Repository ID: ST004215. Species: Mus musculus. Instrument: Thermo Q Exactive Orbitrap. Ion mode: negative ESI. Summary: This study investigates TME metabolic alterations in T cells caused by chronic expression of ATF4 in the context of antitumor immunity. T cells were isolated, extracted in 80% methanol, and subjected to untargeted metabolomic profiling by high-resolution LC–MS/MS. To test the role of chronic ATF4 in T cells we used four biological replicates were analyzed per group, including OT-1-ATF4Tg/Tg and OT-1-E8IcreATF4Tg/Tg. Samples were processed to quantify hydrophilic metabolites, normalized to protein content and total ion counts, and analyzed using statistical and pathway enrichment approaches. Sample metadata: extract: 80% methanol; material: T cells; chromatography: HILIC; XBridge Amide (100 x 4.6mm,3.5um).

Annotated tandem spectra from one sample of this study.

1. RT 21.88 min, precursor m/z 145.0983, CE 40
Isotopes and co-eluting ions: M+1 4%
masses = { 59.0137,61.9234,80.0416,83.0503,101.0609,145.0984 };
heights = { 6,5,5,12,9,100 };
Ion formula C6H13N2O2-; adduct and structure open.
Fragment ions: 59.0137 = C2H3O2-; 83.0503 = C5H7O-; 101.0609 = C5H9O2-; 145.0984 = C6H13N2O2- (precursor)

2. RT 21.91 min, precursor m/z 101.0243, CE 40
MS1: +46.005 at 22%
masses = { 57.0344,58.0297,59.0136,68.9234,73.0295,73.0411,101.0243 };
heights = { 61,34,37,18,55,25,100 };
Ion formula C4H5O3-; adduct and structure open.
Fragment ions: 57.0344 = C3H5O-; 59.0136 = C2H3O2-; 73.0295 = C3H5O2-; 101.0243 = C4H5O3- (precursor)

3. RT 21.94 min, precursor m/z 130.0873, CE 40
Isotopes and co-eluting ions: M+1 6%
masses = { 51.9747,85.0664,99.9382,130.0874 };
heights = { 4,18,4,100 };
Ion formula C6H12NO2-; adduct and structure open.
Fragment ions: 85.0664 = C5H9O-; 130.0874 = C6H12NO2- (precursor)

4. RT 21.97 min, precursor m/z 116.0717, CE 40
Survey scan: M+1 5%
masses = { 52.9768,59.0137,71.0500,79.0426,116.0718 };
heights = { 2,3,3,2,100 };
Ion formula C5H10NO2-; adduct and structure open.
Fragment ions: 59.0137 = C2H3O2-; 71.0500 = C4H7O-; 79.0426 = C5H5N-•; 116.0718 = C5H10NO2- (precursor)

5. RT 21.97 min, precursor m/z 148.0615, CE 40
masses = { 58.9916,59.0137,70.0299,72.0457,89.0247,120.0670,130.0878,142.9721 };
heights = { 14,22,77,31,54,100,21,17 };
Ion formula C5H10NO4-; adduct and structure open.
Fragment ions: 59.0137 = C2H3O2-; 70.0299 = C3H4NO-; 72.0457 = C3H6NO-; 89.0247 = C3H5O3-; 120.0670 = C4H10NO3-

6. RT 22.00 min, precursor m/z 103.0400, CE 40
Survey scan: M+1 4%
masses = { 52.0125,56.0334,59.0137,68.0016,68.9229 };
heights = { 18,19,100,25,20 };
Ion formula C4H7O3-; adduct and structure open.
Fragment ions: 59.0137 = C2H3O2-

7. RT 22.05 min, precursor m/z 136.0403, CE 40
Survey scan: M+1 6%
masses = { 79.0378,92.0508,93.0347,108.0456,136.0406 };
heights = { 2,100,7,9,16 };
C7H6NO2-; most likely C7H7NO2 as [M-H]-. No structure assigned.
Fragment ions: 92.0508 = C6H6N-; 93.0347 = C6H5O-; 108.0456 = C6H6NO-; 136.0406 = C7H6NO2- (precursor)
Ranked candidates for C7H7NO2 [M-H]-: 2-Aminobenzoic acid, Nc1ccccc1C(=O)O 0.05; N-hydroxy-N-phenylformamide, O=CN(O)c1ccccc1 0.03; 4-aminobenzoic acid, Nc1ccc(C(=O)O)cc1 0.03; something else 0.89

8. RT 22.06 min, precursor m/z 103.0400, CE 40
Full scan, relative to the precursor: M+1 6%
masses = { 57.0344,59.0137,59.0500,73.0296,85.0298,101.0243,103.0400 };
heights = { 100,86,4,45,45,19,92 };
Ion formula C4H7O3-; adduct and structure open.
Fragment ions: 57.0344 = C3H5O-; 59.0137 = C2H3O2-; 59.0500 = C3H7O-; 73.0296 = C3H5O2-; 85.0298 = C4H5O2-; 103.0400 = C4H7O3- (precursor)

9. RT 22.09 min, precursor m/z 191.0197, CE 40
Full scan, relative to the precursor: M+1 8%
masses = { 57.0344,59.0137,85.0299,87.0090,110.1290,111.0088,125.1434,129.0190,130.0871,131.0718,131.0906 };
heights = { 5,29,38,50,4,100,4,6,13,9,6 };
Putatively Citric acid (C6H8O7, [M-H]-): O=C(O)CC(O)(CC(=O)O)C(=O)O.
Fragment ions: 57.0344 = C3H5O-; 59.0137 = C2H3O2- acetate or sugar cross-ring ion; 85.0299 = C4H5O2-; 87.0090 = C3H3O3-; 111.0088 = C5H3O3-; 129.0190 = C5H5O4-

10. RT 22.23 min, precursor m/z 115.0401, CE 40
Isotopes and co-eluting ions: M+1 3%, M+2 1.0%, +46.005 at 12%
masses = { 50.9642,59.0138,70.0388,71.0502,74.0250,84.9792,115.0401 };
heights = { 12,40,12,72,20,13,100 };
C5H7O3-; most likely C5H8O3 as [M-H]-. No structure assigned.
Fragment ions: 59.0138 = C2H3O2-; 71.0502 = C4H7O-; 115.0401 = C5H7O3- (precursor)
Ranked candidates for C5H8O3 [M-H]-: 5-oxopentanoate, O=CCCCC(=O)O 0.28; 3-hydroxypent-3-enoic acid, CC=C(O)CC(=O)O 0.09; 4-hydroxypent-2-enoic acid, CC(O)C=CC(=O)O 0.03; something else 0.60

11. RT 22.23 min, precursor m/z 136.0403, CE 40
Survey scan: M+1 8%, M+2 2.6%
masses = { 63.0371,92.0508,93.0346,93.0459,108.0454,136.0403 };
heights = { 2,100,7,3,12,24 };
C7H6NO2-; most likely C7H7NO2 as [M-H]-. No structure assigned.
Fragment ions: 92.0508 = C6H6N-; 93.0346 = C6H5O-; 108.0454 = C6H6NO-; 136.0403 = C7H6NO2- (precursor)
Ranked candidates for C7H7NO2 [M-H]-: 2-Aminobenzoic acid, Nc1ccccc1C(=O)O 0.05; N-hydroxy-N-phenylformamide, O=CN(O)c1ccccc1 0.03; 4-aminobenzoic acid, Nc1ccc(C(=O)O)cc1 0.03; something else 0.89

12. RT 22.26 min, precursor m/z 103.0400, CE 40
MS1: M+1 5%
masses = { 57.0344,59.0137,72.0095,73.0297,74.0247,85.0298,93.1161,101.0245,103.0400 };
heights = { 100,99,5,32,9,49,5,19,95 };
Ion formula C4H7O3-; adduct and structure open.
Fragment ions: 57.0344 = C3H5O-; 59.0137 = C2H3O2-; 73.0297 = C3H5O2-; 85.0298 = C4H5O2-; 103.0400 = C4H7O3- (precursor)

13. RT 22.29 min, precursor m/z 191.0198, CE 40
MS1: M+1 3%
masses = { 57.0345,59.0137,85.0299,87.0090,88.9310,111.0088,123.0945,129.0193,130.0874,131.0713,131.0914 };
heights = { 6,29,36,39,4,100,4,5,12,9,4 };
Neutral formula C6H8O7 ([M-H]-); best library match Citric acid, SMILES OC(=O)C(O)(CC(=O)O)CC(=O)O.
Fragment ions: 57.0345 = C3H5O-; 59.0137 = C2H3O2- acetate or sugar cross-ring ion; 85.0299 = C4H5O2-; 87.0090 = C3H3O3-; 111.0088 = C5H3O3-; 129.0193 = C5H5O4-

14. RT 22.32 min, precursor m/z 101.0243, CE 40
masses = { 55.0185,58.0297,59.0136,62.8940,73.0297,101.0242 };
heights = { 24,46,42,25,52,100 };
Ion formula C4H5O3-; adduct and structure open.
Fragment ions: 55.0185 = C3H3O-; 59.0136 = C2H3O2-; 73.0297 = C3H5O2-; 101.0242 = C4H5O3- (precursor)

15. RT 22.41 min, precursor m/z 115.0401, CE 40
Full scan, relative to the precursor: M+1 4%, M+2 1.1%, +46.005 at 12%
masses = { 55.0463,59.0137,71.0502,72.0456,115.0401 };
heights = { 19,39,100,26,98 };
C5H7O3-; most likely C5H8O3 as [M-H]-. No structure assigned.
Fragment ions: 59.0137 = C2H3O2-; 71.0502 = C4H7O-; 115.0401 = C5H7O3- (precursor)
Ranked candidates for C5H8O3 [M-H]-: 5-oxopentanoate, O=CCCCC(=O)O 0.34; 3-Oxopentanoic acid, CCC(=O)CC(=O)O 0.10; 4-hydroxypent-2-enoic acid, CC(O)C=CC(=O)O 0.07; something else 0.49

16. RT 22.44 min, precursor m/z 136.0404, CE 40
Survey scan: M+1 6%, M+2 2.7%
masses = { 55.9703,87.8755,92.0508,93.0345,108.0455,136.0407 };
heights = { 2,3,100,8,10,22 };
C7H6NO2-; most likely C7H7NO2 as [M-H]-. No structure assigned.
Fragment ions: 92.0508 = C6H6N-; 93.0345 = C6H5O-; 108.0455 = C6H6NO-; 136.0407 = C7H6NO2- (precursor)
Ranked candidates for C7H7NO2 [M-H]-: 2-Aminobenzoic acid, Nc1ccccc1C(=O)O 0.05; N-hydroxy-N-phenylformamide, O=CN(O)c1ccccc1 0.03; 4-aminobenzoic acid, Nc1ccc(C(=O)O)cc1 0.03; something else 0.89

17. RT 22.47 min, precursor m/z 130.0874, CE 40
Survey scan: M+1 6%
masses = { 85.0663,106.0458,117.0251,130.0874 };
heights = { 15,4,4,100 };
Ion formula C6H12NO2-; adduct and structure open.
Fragment ions: 85.0663 = C5H9O-; 130.0874 = C6H12NO2- (precursor)

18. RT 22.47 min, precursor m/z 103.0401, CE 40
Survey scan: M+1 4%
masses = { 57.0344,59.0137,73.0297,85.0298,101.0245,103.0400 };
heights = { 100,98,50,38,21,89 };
Ion formula C4H7O3-; adduct and structure open.
Fragment ions: 57.0344 = C3H5O-; 59.0137 = C2H3O2-; 73.0297 = C3H5O2-; 85.0298 = C4H5O2-; 103.0400 = C4H7O3- (precursor)
